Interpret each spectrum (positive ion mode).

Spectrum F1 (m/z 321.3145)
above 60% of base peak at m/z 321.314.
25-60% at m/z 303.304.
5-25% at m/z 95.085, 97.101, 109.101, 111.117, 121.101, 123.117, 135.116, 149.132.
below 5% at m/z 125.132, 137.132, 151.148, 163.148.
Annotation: Ion formula C22H41O+; adduct and structure open. Estimated probability 1.00. Retention 41.6 min.
Assigned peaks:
- 321.314 C22H41O+ precursor
- 303.304 C22H39+ loss of H2O
- 163.148 C12H19+
- 151.148 C11H19+
- 149.132 C11H17+
- 137.132 C10H17+
- 135.116 C10H15+
- 125.132 C9H17+
- 123.117 C9H15+
- 121.101 C9H13+
- 111.117 C8H15+
- 109.101 C8H13+
- 97.101 C7H13+
- 95.085 C7H11+

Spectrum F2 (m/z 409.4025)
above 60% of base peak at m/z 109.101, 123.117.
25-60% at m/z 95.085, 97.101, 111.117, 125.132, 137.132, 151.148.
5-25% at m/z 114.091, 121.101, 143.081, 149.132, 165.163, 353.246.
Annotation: Ion C27H53O2+, likely [M+H]+ of C27H52O2; structure open. Estimated probability 0.93. Retention 35.4 min.
Assigned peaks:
- 165.163 C12H21+
- 151.148 C11H19+
- 149.132 C11H17+
- 137.132 C10H17+
- 125.132 C9H17+
- 123.117 C9H15+
- 121.101 C9H13+
- 111.117 C8H15+
- 109.101 C8H13+
- 97.101 C7H13+
- 95.085 C7H11+

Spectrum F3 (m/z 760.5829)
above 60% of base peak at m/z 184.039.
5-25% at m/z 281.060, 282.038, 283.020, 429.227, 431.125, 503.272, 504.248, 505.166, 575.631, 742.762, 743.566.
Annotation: Ion formula C42H83NO8P+; adduct and structure open. Estimated probability 0.99. Retention 37.8 min.
Assigned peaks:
- 184.039 C11H6NO2+

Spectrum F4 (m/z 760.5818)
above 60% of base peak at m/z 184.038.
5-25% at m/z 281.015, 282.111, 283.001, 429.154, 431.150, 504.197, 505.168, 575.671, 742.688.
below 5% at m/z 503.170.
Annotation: Ion formula C42H83NO8P+; adduct and structure open. Likely class: Glycerophospholipids. Estimated probability 0.98. Retention 38.9 min.
Assigned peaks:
- 184.038 C11H6NO2+

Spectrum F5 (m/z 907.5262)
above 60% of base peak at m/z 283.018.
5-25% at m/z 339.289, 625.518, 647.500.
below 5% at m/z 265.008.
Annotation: Ion C47H81NaO13P+, likely [M+Na]+ of C47H81O13P; structure open. Estimated probability 0.98. Retention 45.5 min.
Assigned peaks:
- 339.289 C21H39O3+
- 283.018 C6H13NaO9P+
- 265.008 C6H11NaO8P+

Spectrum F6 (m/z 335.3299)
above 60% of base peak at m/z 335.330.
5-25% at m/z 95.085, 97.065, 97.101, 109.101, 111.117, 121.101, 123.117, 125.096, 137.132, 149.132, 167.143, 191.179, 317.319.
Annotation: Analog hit: Lactobacillic acid | CCCCCCC1CC1CCCCCCCCCC(=O)O | [M+H-H2O]+ | delta +56.0626 | +C4H8. Ion formula C23H43O+. The formula is firmer than the structure. Retention 35.9 min.
Assigned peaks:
- 335.330 C23H43O+ precursor
- 317.319 C23H41+ loss of H2O
- 191.179 C14H23+
- 167.143 C11H19O+
- 149.132 C11H17+
- 137.132 C10H17+
- 125.096 C8H13O+
- 123.117 C9H15+
- 121.101 C9H13+
- 111.117 C8H15+
- 109.101 C8H13+
- 97.101 C7H13+
- 97.065 C6H9O+
- 95.085 C7H11+

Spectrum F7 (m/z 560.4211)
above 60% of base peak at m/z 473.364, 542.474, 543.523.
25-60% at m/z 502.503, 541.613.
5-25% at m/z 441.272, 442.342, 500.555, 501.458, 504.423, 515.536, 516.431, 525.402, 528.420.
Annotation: Unknown. Retention 36.4 min.

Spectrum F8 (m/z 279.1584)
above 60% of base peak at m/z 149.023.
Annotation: Formula C16H22O4, ion [M+H]+. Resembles Dibutyl phthalate (CCCCOC(=O)c1ccccc1C(=O)OCCCC) but not peak for peak; possibly an isomer. Retention 34.6 min.
Assigned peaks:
- 149.023 C8H5O3+

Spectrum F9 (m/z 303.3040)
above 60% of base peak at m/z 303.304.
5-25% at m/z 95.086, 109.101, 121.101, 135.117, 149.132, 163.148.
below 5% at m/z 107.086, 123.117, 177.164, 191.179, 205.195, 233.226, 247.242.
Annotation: Ion formula C22H39+; adduct and structure open. Estimated probability 1.00. Retention 37.6 min.
Assigned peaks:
- 303.304 C22H39+ precursor
- 247.242 C18H31+ loss of C4H8
- 233.226 C17H29+ loss of C5H10
- 205.195 C15H25+ loss of C7H14
- 191.179 C14H23+
- 177.164 C13H21+
- 163.148 C12H19+
- 149.132 C11H17+
- 135.117 C10H15+
- 123.117 C9H15+
- 121.101 C9H13+
- 109.101 C8H13+
- 107.086 C8H11+
- 95.086 C7H11+
Candidates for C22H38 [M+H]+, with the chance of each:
- 0.11 CCC=CCC=CCC=CCC=CCCCCCCCCC (in silico)
- 0.89 other

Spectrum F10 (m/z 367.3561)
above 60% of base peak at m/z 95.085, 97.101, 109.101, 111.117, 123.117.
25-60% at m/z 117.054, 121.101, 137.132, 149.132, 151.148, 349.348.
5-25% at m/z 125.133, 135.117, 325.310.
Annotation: Ion C24H47O2+, likely [M+H]+ of C24H46O2; structure open. Estimated probability 0.91. Retention 39.8 min.
Assigned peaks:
- 325.310 C21H41O2+ loss of C3H6
- 151.148 C11H19+
- 149.132 C11H17+
- 137.132 C10H17+
- 135.117 C10H15+
- 125.133 C9H17+
- 123.117 C9H15+
- 121.101 C9H13+
- 111.117 C8H15+
- 109.101 C8H13+
- 97.101 C7H13+
- 95.085 C7H11+

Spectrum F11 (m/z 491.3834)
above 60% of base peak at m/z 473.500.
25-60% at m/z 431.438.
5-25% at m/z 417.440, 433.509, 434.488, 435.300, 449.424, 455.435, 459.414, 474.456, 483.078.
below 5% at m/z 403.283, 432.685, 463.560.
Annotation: No annotation. Retention 42.7 min.

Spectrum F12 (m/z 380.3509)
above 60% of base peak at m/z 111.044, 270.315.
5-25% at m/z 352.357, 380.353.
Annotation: Ion formula C24H46NO2+; adduct and structure open. Estimated probability 0.98. Retention 39.4 min.
Assigned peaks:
- 380.353 C24H46NO2+ precursor
- 352.357 C23H46NO+ loss of CO
- 270.315 C18H40N+
- 111.044 C6H7O2+

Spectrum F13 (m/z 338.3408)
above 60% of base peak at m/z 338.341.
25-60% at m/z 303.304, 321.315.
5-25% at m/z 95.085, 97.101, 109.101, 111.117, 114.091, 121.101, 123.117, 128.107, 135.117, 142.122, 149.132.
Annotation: Ion C22H44NO+, likely [M+H]+ of C22H43NO; structure open. Estimated probability 0.97. Retention 38.1 min.
Assigned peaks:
- 338.341 C22H44NO+ precursor
- 321.315 C22H41O+ loss of NH3
- 303.304 C22H39+ loss of H2O + NH3
- 149.132 C11H17+
- 142.122 C8H16NO+
- 135.117 C10H15+
- 128.107 C7H14NO+
- 123.117 C9H15+
- 121.101 C9H13+
- 114.091 C6H12NO+
- 111.117 C8H15+
- 109.101 C8H13+
- 97.101 C7H13+
- 95.085 C7H11+

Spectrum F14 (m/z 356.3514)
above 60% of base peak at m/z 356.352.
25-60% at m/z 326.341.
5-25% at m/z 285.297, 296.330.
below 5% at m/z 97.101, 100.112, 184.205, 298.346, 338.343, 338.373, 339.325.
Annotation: Ion C22H46NO2+, likely [M+H]+ of C22H45NO2; structure open. Estimated probability 0.97. Retention 41.3 min.
Assigned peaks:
- 356.352 C22H46NO2+ precursor
- 339.325 C22H43O2+ loss of NH3
- 326.341 C21H44NO+ loss of CH2O
- 298.346 C20H44N+ loss of C2H2O2
- 296.330 C20H42N+ loss of C2H4O2
- 184.205 C12H26N+
- 100.112 C6H14N+
- 97.101 C7H13+

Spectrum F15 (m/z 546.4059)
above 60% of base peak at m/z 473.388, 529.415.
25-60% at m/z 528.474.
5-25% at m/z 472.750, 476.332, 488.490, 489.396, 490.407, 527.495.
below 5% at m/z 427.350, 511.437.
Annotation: No annotation. Retention 36.8 min.

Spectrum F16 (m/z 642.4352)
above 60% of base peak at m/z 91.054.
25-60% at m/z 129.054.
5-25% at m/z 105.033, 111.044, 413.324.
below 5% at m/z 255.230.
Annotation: Ion C38H60NO7+, likely [M+NH4]+ of C38H56O7; structure open. Estimated probability 0.95. Retention 43.1 min.
Assigned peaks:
- 413.324 C24H45O5+
- 255.230 C16H31O2+
- 129.054 C6H9O3+
- 111.044 C6H7O2+
- 105.033 C7H5O+
- 91.054 C7H7+
Candidates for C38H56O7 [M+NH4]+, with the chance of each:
- 0.07 CCCCCCCCCCCCCCCCCC(=O)OCC(O)C1OC(c2ccccc2)OC2COC(c3ccccc3)OC21
- 0.04 CC(C)CCCCCCCCCCCCCCC(=O)OCC(O)C1OC(c2ccccc2)OC2COC(c3ccccc3)OC21
- 0.89 other

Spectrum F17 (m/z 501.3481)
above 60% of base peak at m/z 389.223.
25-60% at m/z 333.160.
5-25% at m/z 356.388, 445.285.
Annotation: Ion C31H50O3P+, likely [M+H]+ of C31H49O3P; structure open. Estimated probability 0.95. Retention 43.8 min.
Assigned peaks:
- 445.285 C27H42O3P+ loss of C4H8
- 389.223 C23H34O3P+
- 333.160 C19H26O3P+

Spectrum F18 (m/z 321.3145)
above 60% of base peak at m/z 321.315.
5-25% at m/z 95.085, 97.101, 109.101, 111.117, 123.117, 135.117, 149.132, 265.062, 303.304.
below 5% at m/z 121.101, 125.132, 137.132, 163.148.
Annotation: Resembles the [M+H-H2O]+ spectrum of Lactobacillic acid (CCCCCCC1CC1CCCCCCCCCC(=O)O, m/z 279.2682); the precursor differs by +C3H6. That gives C22H41O+. Retention 37.3 min.
Assigned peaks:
- 321.315 C22H41O+ precursor
- 303.304 C22H39+ loss of H2O
- 163.148 C12H19+
- 149.132 C11H17+
- 137.132 C10H17+
- 135.117 C10H15+
- 125.132 C9H17+
- 123.117 C9H15+
- 121.101 C9H13+
- 111.117 C8H15+
- 109.101 C8H13+
- 97.101 C7H13+
- 95.085 C7H11+

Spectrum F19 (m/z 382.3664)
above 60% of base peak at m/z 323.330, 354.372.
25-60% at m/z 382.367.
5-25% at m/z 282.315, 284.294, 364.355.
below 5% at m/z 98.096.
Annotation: Ion C24H48NO2+, likely [M+H]+ of C24H47NO2; structure open. Estimated probability 0.76. Retention 34.8 min.
Assigned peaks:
- 382.367 C24H48NO2+ precursor
- 364.355 C24H46NO+ loss of H2O
- 354.372 C23H48NO+ loss of CO
- 323.330 C22H43O+ loss of C2H5NO
- 284.294 C18H38NO+ loss of C6H10O
- 282.315 C19H40N+
- 98.096 C6H12N+

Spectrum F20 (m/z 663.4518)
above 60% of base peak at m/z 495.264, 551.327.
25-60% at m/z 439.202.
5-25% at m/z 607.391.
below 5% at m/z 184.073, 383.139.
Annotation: Putatively Tris(2,4-di-tert-butylphenyl)phosphate (C42H63O4P, [M+H]+): CC(C)(C)c1ccc(OP(=O)(Oc2ccc(C(C)(C)C)cc2C(C)(C)C)Oc2ccc(C(C)(C)C)cc2C(C)(C)C)c(C(C)(C)C)c1. Retention 34.4 min.
Assigned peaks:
- 607.391 C38H56O4P+ loss of C4H8
- 551.327 C34H48O4P+
- 495.264 C30H40O4P+
- 439.202 C26H32O4P+
- 383.139 C22H24O4P+

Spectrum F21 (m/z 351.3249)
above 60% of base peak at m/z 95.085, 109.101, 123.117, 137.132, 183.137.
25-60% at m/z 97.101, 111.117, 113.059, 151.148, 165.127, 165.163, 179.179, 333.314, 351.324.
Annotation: Ion formula C23H43O2+; adduct and structure open. Estimated probability 0.98. Retention 34.3 min.
Assigned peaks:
- 351.324 C23H43O2+ precursor
- 333.314 C23H41O+ loss of H2O
- 183.137 C11H19O2+
- 179.179 C13H23+
- 165.163 C12H21+
- 165.127 C11H17O+
- 151.148 C11H19+
- 137.132 C10H17+
- 123.117 C9H15+
- 113.059 C6H9O2+
- 111.117 C8H15+
- 109.101 C8H13+
- 97.101 C7H13+
- 95.085 C7H11+

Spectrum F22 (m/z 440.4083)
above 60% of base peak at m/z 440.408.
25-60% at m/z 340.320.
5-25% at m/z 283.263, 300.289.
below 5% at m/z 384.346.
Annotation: Ion C27H54NO3+, likely [M+H]+ of C27H53NO3; structure open. Estimated probability 0.94. Retention 43.4 min.
Assigned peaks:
- 440.408 C27H54NO3+ precursor
- 384.346 C23H46NO3+ loss of C4H8
- 340.320 C21H42NO2+
- 300.289 C18H38NO2+
- 283.263 C18H35O2+
Candidates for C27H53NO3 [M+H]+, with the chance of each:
- 0.20 CCCCCCCCCCCCCCCC(=O)OCCN1C(C)(C)CC(O)CC1(C)C (in silico)
- 0.80 other

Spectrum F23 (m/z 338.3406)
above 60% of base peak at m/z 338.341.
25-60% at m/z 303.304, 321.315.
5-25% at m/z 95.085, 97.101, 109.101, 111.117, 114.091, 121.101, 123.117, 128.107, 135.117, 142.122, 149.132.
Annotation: Ion C22H44NO+, likely [M+H]+ of C22H43NO; structure open. Estimated probability 0.97. Retention 37.0 min.
Assigned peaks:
- 338.341 C22H44NO+ precursor
- 321.315 C22H41O+ loss of NH3
- 303.304 C22H39+ loss of H2O + NH3
- 149.132 C11H17+
- 142.122 C8H16NO+
- 135.117 C10H15+
- 128.107 C7H14NO+
- 123.117 C9H15+
- 121.101 C9H13+
- 114.091 C6H12NO+
- 111.117 C8H15+
- 109.101 C8H13+
- 97.101 C7H13+
- 95.085 C7H11+

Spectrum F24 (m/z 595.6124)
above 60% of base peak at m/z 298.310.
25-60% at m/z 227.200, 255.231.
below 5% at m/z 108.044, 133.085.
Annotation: Ion formula C38H79N2O2+; adduct and structure open. Estimated probability 0.98. Retention 34.7 min.
Assigned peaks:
- 298.310 C19H40NO+
- 255.231 C16H31O2+
- 227.200 C14H27O2+

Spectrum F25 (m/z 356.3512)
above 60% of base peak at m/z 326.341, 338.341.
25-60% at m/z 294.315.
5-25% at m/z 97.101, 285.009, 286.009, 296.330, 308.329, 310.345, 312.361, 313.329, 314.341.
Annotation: Ion C22H46NO2+, likely [M+H]+ of C22H45NO2; structure open. Estimated probability 0.95. Retention 44.4 min.
Assigned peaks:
- 338.341 C22H44NO+ loss of H2O
- 326.341 C21H44NO+ loss of CH2O
- 314.341 C20H44NO+ loss of C2H2O
- 312.361 C21H46N+ loss of CO2
- 310.345 C21H44N+ loss of CH2O2
- 308.329 C21H42N+ loss of CH4O2
- 296.330 C20H42N+ loss of C2H4O2
- 294.315 C20H40N+ loss of C2H6O2
- 97.101 C7H13+

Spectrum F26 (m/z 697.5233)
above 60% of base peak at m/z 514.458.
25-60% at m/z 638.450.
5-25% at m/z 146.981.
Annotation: Lipid SM 32:1;O2 (C37H75N2O6P, [M+Na]+); chains and positions are not fixed. Estimated probability 0.97. Retention 44.1 min.
Assigned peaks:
- 638.450 C34H66NNaO6P+ loss of C3H9N
- 146.981 C2H5NaO4P+

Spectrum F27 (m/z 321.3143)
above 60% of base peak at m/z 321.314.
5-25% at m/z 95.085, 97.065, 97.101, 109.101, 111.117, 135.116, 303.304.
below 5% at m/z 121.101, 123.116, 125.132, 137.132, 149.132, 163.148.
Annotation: Level 3: related to the [M+H-H2O]+ ion of Lactobacillic acid, CCCCCCC1CC1CCCCCCCCCC(=O)O, with +C3H6 (+42.0470 Da). Ion formula C22H41O+. Retention 44.6 min.
Assigned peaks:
- 321.314 C22H41O+ precursor
- 303.304 C22H39+ loss of H2O
- 163.148 C12H19+
- 149.132 C11H17+
- 137.132 C10H17+
- 135.116 C10H15+
- 125.132 C9H17+
- 123.116 C9H15+
- 121.101 C9H13+
- 111.117 C8H15+
- 109.101 C8H13+
- 97.101 C7H13+
- 97.065 C6H9O+
- 95.085 C7H11+

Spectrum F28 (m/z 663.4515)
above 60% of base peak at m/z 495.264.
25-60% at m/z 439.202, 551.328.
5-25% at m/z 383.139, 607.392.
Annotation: Tris(2,4-di-tert-butylphenyl)phosphate, C42H63O4P, [M+H]+, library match (level 2). SMILES CC(C)(C)c1ccc(OP(=O)(Oc2ccc(C(C)(C)C)cc2C(C)(C)C)Oc2ccc(C(C)(C)C)cc2C(C)(C)C)c(C(C)(C)C)c1 No standard was run, so an isomer is possible. Retention 35.5 min.
Assigned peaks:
- 607.392 C38H56O4P+ loss of C4H8
- 551.328 C34H48O4P+
- 495.264 C30H40O4P+
- 439.202 C26H32O4P+
- 383.139 C22H24O4P+

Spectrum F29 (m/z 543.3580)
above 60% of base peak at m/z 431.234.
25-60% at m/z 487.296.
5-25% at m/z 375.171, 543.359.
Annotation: Ion C33H52O4P+, likely [M+H]+ of C33H51O4P; structure open. Estimated probability 0.91. Retention 37.6 min.
Assigned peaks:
- 543.359 C33H52O4P+ precursor
- 487.296 C29H44O4P+ loss of C4H8
- 431.234 C25H36O4P+
- 375.171 C21H28O4P+

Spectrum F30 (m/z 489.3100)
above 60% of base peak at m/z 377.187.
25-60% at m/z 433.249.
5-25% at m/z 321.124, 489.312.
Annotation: Ion C29H46O4P+, likely [M+H]+ of C29H45O4P; structure open. Estimated probability 0.92. Retention 37.2 min.
Assigned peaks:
- 489.312 C29H46O4P+ precursor
- 433.249 C25H38O4P+ loss of C4H8
- 377.187 C21H30O4P+
- 321.124 C17H22O4P+
Candidates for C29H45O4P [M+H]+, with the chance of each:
- 0.24 bis(2,4-ditert-butylphenyl) methyl phosphate, COP(=O)(Oc1ccc(C(C)(C)C)cc1C(C)(C)C)Oc1ccc(C(C)(C)C)cc1C(C)(C)C
- 0.76 other

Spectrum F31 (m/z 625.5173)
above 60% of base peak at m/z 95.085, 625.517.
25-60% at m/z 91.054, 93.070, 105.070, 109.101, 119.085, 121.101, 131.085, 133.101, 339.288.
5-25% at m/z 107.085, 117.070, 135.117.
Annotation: Ion C41H69O4+, likely [M+H-H2O]+ of C41H70O5; structure open. Estimated probability 0.98. Retention 45.2 min.
Assigned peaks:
- 625.517 C41H69O4+ precursor
- 339.288 C21H39O3+
- 135.117 C10H15+
- 133.101 C10H13+
- 131.085 C10H11+
- 121.101 C9H13+
- 119.085 C9H11+
- 117.070 C9H9+
- 109.101 C8H13+
- 107.085 C8H11+
- 105.070 C8H9+
- 95.085 C7H11+
- 93.070 C7H9+
- 91.054 C7H7+

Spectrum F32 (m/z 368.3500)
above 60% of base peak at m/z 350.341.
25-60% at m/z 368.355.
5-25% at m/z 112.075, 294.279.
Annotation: Ion C23H46NO2+, likely [M+H]+ of C23H45NO2; structure open. Estimated probability 0.89. Retention 36.2 min.
Assigned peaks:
- 368.355 C23H46NO2+ precursor
- 350.341 C23H44NO+ loss of H2O
- 294.279 C19H36NO+ loss of C4H10O
- 112.075 C6H10NO+
Candidates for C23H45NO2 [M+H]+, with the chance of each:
- 0.10 CCCCCCCCCCCCCCCCCCNC(=O)CCC(C)=O (in silico)
- 0.04 N-(3-hydroxypropyl)-3,7,11,15-tetramethylhexadec-2-enamide, CC(=CC(=O)NCCCO)CCCC(C)CCCC(C)CCCC(C)C
- 0.86 other

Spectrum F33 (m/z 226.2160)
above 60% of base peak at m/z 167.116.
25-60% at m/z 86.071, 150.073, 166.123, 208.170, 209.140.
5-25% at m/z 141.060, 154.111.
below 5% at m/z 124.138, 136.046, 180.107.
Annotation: Unknown. Retention 34.6 min.

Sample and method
Source: Homo sapiens
Acquired on: LTQ Orbitrap Velos
Sample: time: 0 h; method: lipidomics LC-MS/MS, HSST3 column, positive mode; treatment: mock infection (control); material: primary lung fibroblasts
Data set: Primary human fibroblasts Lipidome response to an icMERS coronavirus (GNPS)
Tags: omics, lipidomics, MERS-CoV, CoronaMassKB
